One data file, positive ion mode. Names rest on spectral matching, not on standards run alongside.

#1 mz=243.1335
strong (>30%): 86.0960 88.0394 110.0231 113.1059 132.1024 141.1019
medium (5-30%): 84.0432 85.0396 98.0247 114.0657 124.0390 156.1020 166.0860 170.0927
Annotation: Composition C11H19N2O4+; not identified further. RT 37 s.
Peak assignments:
  166.0860 C9H12NO2+ loss of C2H7NO2
  156.1020 C8H14NO2+ loss of C3H5NO2
  141.1019 C7H13N2O+
  132.1024 C6H14NO2+
  124.0390 C6H6NO2+
  113.1059 C6H13N2+
  110.0231 C5H4NO2+
  88.0394 C3H6NO2+
  86.0960 C5H12N+
  85.0396 C3H5N2O+
  84.0432 C4H6NO+

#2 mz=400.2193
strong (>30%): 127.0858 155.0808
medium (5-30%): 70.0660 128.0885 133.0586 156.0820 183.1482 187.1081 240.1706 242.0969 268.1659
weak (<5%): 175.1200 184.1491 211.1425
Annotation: C17H30N5O6+; most likely C17H29N5O6 as [M+H]+. No structure assigned. RT 38 s.
Peak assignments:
  240.1706 C12H22N3O2+
  211.1425 C11H19N2O2+
  187.1081 C8H15N2O3+
  183.1482 C10H19N2O+
  155.0808 C7H11N2O2+
  127.0858 C6H11N2O+
Structure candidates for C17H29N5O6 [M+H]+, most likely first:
  CC(C)CC(NC(=O)C1CCCN1C(=O)CN)C(=O)NC(CC(N)=O)C(=O)O (in silico), p=0.07
  CCC(C)C(NC(=O)C1CCCN1C(=O)CN)C(=O)NC(CC(N)=O)C(=O)O (in silico), p=0.03
  other, p=0.90

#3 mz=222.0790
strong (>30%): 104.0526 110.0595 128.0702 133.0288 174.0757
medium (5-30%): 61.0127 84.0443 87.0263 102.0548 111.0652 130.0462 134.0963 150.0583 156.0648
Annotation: C8H16NO4S+; most likely C8H15NO4S as [M+H]+. No structure assigned. RT 72 s.
Peak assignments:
  174.0757 C7H12NO4+ loss of CH4S
  156.0648 C7H10NO3+ loss of CH6OS
  150.0583 C5H12NO2S+ loss of C3H4O2
  128.0702 C6H10NO2+ loss of C2H6O2S
  110.0595 C6H8NO+
  104.0526 C4H10NS+
  102.0548 C4H8NO2+
  87.0263 C4H7S+
  84.0443 C4H6NO+
Structure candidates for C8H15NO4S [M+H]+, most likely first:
  N-lactoyl-Methionine, CSCCC(NC(=O)C(C)O)C(=O)O, p=0.21
  other, p=0.79

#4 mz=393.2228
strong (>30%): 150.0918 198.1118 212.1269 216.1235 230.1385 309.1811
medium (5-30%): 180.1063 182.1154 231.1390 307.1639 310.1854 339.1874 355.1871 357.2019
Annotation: C17H33N2O8+; most likely C17H32N2O8 as [M+H]+. No structure assigned. Class: Carboxylic acids and derivatives. RT 77 s.
Peak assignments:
  357.2019 C17H29N2O6+ loss of 2 H2O
  309.1811 C16H25N2O4+ loss of CH8O4
  307.1639 C16H23N2O4+ loss of CH10O4
  230.1385 C11H20NO4+
  216.1235 C10H18NO4+
  212.1269 C11H18NO3+
  198.1118 C10H16NO3+

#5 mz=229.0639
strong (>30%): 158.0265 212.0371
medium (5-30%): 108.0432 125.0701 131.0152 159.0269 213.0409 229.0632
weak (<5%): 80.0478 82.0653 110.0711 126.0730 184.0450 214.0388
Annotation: C9H13N2O3S+; most likely C9H12N2O3S as [M+H]+. No structure assigned. RT 121 s.
Peak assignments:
  229.0632 C9H13N2O3S+ (precursor)
  212.0371 C9H10NO3S+ loss of NH3
  158.0265 C6H8NO2S+ loss of C3H5NO
  131.0152 C5H7O2S+ loss of C4H6N2O
  125.0701 C6H9N2O+
  108.0432 C6H6NO+

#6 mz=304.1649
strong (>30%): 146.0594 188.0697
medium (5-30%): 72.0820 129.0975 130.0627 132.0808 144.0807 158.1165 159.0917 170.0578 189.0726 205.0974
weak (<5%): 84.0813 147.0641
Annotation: Level 3: C16H21N3O3 | [M+H]+ | Val-trp or isomer | CC(C)C(N)C(=O)NC(Cc1c[nH]c2ccccc12)C(=O)O. RT 175 s.
Peak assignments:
  205.0974 C11H13N2O2+ loss of C5H9NO
  188.0697 C11H10NO2+
  159.0917 C10H11N2+
  146.0594 C9H8NO+
  144.0807 C10H10N+
  132.0808 C9H10N+
  84.0813 C5H10N+

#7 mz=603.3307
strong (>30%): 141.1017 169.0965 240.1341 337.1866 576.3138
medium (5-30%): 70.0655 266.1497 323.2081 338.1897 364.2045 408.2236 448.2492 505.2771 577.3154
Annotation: Unassigned. RT 190 s.

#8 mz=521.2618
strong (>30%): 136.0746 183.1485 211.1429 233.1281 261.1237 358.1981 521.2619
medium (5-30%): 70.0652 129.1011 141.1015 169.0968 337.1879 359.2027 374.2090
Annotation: C25H37N4O8+; most likely C25H36N4O8 as [M+H]+. No structure assigned. RT 192 s.
Peak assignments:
  521.2619 C25H37N4O8+ (precursor)
  261.1237 C14H17N2O3+
  233.1281 C13H17N2O2+
  211.1429 C11H19N2O2+
  183.1485 C10H19N2O+
  169.0968 C8H13N2O2+
  141.1015 C7H13N2O+
  136.0746 C8H10NO+
  129.1011 C6H13N2O+
  70.0652 C4H8N+
Structure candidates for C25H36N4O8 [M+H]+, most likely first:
  CC(C)CC(NC(=O)C1CCCN1C(=O)C(N)Cc1ccc(O)cc1)C(=O)NC(CCC(=O)O)C(=O)O (in silico), p=0.11
  CCC(C)C(NC(=O)C1CCCN1C(=O)C(N)Cc1ccc(O)cc1)C(=O)NC(CCC(=O)O)C(=O)O (in silico), p=0.08
  other, p=0.81

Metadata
Source given for the study: food metagenome
Acquired on: maXis
Sample: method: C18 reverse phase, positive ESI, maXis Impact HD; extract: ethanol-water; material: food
Title: GFOP - Food - Plate1-26;28
